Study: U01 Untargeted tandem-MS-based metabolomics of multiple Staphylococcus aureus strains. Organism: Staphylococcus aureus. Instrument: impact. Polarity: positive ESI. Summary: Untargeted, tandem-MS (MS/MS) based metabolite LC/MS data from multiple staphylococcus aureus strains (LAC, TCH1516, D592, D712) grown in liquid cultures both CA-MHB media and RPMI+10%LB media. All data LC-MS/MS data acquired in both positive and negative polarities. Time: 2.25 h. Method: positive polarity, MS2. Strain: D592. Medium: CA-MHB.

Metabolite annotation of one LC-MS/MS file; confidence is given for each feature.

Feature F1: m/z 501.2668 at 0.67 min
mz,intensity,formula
157.1325,54,C8H17N2O+
185.1276,28,C9H17N2O2+
203.1021,100,
204.1053,8,
241.0817,25,
283.0931,38,C12H15N2O6+
299.1360,7,
299.1723,11,
300.1196,16,
317.1458,16,C12H21N4O6+ (loss of C9H16N2O2)
Best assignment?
Ion C21H37N6O8+, likely [M+H]+ of C21H36N6O8; structure open.
Possible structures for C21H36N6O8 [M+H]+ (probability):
- 0.07 CC(C)CC(NC(=O)C(C)N)C(=O)NC(CC(N)=O)C(=O)N1CCCC1C(=O)NC(CO)C(=O)O (in silico)
- 0.04 CCC(C)C(NC(=O)C(C)N)C(=O)NC(CC(N)=O)C(=O)N1CCCC1C(=O)NC(CO)C(=O)O (in silico)
- 0.89 not listed

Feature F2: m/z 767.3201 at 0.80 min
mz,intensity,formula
120.0791,100,C8H10N+
147.0753,48,C5H11N2O3+
165.1012,66,C9H13N2O+
217.0809,38,
230.1137,23,
241.0810,33,
258.1078,54,
259.1053,32,
276.1323,77,C14H18N3O3+
345.1541,24,
Identity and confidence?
Ion C32H47N8O14+, likely [M+H]+ of C32H46N8O14; structure open.
Possible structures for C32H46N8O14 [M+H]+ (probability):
- 0.48 NC(=O)CCC(NC(=O)C(CCC(=O)O)NC(=O)C(CCC(=O)O)NC(=O)C(CO)NC(=O)C(CCC(N)=O)NC(=O)C(N)Cc1ccccc1)C(=O)O
- 0.52 not listed

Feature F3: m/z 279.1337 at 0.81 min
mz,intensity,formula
91.0526,27,C7H7+ (loss of C7H12N2O4)
92.0563,3,
116.0685,32,
117.0716,3,
119.0475,32,C8H7O+ (loss of C6H12N2O3)
136.0741,100,C8H10NO+ (loss of C6H9NO3)
137.0767,13,
175.0851,3,
What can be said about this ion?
tyrosyl-proline, NC(Cc1ccc(O)cc1)C(=O)N1CCCC1C(=O)O or a close isomer (C14H18N2O4, [M+H]+).
Possible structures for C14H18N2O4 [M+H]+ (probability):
- 0.95 tyrosyl-proline, NC(Cc1ccc(O)cc1)C(=O)N1CCCC1C(=O)O
- 0.05 not listed

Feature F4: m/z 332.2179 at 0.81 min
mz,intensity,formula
84.0423,20,
102.0528,17,
120.0650,19,C4H10NO3+
129.0997,6,
130.0489,7,C5H8NO3+
138.0898,30,C8H12NO+ (loss of C7H18N2O4)
155.1158,12,C8H15N2O+ (loss of C7H15NO4)
159.0904,11,C10H11N2+ (loss of C5H19NO5)
183.1124,100,C9H15N2O2+ (loss of C6H15NO3)
184.1129,13,
What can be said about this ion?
Ion C15H30N3O5+, likely [M+H]+ of C15H29N3O5; structure open. Class: Polypeptides.

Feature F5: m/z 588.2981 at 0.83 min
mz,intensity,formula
187.1070,56,C8H15N2O3+
202.0817,58,
257.1248,9,
259.1032,10,
268.0923,15,
275.1346,9,C10H19N4O5+
285.1190,100,
286.1207,15,
303.1296,60,
384.1866,26,
What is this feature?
Ion C24H42N7O10+, likely [M+H]+ of C24H41N7O10; structure open.

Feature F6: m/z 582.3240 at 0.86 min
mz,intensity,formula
129.1005,100,
215.1384,69,C10H19N2O3+
216.1418,7,
240.0973,7,
240.1338,28,C11H18N3O3+
343.2336,12,
351.1666,11,C16H23N4O5+
368.1934,9,C16H26N5O5+
465.2457,11,
582.3237,78,C26H44N7O8+ precursor
Identity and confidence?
Ion C26H44N7O8+, likely [M+H]+ of C26H43N7O8; structure open. Class: Polypeptides.

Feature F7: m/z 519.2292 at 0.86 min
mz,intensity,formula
102.0531,15,
130.0492,13,C5H8NO3+
148.0593,19,C5H10NO4+
197.1276,43,C10H17N2O2+
215.1383,100,C10H19N2O3+
225.1222,14,C11H17N2O3+
241.0812,39,C10H13N2O5+
243.1347,23,
259.0919,71,C10H15N2O6+
277.1025,14,C10H17N2O7+
Best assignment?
Ion C21H35N4O11+, likely [M+H]+ of C21H34N4O11; structure open. Class: Polypeptides.
Possible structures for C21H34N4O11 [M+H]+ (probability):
- 0.15 CC(C)CC(NC(=O)C(N)CCC(=O)O)C(=O)NC(CCC(=O)O)C(=O)NC(CCC(=O)O)C(=O)O (in silico)
- 0.85 not listed

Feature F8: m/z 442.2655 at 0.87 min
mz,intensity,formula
86.0936,3,
133.0593,9,C4H9N2O3+
185.1637,12,C10H21N2O+
213.0863,24,C9H13N2O4+
230.1128,100,C9H16N3O4+
231.1159,10,
244.1282,3,
Best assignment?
Ion C20H36N5O6+, likely [M+H]+ of C20H35N5O6; structure open.
Possible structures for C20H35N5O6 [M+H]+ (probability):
- 0.10 CCC(C)C(N)C(=O)NC(C(=O)N1CCCC1C(=O)NC(CC(N)=O)C(=O)O)C(C)C (in silico)
- 0.07 CC(C)CC(N)C(=O)NC(C(=O)N1CCCC1C(=O)NC(CC(N)=O)C(=O)O)C(C)C (in silico)
- 0.83 not listed
